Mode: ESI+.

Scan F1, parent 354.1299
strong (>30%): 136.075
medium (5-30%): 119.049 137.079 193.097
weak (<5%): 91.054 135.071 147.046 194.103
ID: C15H20N3O7+; most likely C15H19N3O7 as [M+H]+. No structure assigned. Elutes at 3.6 min.
Possible structures for C15H19N3O7 [M+H]+ (probability): Gly-Tyr-Asp, NCC(=O)NC(Cc1ccc(O)cc1)C(=O)NC(CC(=O)O)C(=O)O 0.50; none of these 0.50
Peak formulas, by exact mass: 119.049: C8H7O+; 136.075: C8H10NO+; 193.097: C10H13N2O2+

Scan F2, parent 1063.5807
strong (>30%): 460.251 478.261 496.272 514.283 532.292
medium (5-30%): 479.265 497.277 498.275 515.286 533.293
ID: Ion formula C52H91N2O16S2+; adduct and structure open. Class: Steroids and steroid derivatives. Elutes at 3.6 min.

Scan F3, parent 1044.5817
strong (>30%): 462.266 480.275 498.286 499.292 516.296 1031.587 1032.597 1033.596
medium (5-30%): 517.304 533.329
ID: Ion formula C52H90N3O14S2+; adduct and structure open. Class: Steroids and steroid derivatives. This ion alone may not settle the call. Elutes at 4.4 min.

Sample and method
Organism: Mus musculus
Acquired on: maXis
Study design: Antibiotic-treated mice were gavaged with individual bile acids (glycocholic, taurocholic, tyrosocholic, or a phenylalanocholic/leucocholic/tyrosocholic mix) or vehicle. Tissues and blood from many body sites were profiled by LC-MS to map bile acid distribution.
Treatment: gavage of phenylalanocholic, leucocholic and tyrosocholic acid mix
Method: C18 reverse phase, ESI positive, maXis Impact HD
Extract: methanol-water (7:3)
Health: healthy
Background: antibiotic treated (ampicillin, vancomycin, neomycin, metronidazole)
Material: gall bladder
Project: Antibiotic Mice All Tissue
Tags: Antibiotics, Bile Acids, Mice tissue
MassIVE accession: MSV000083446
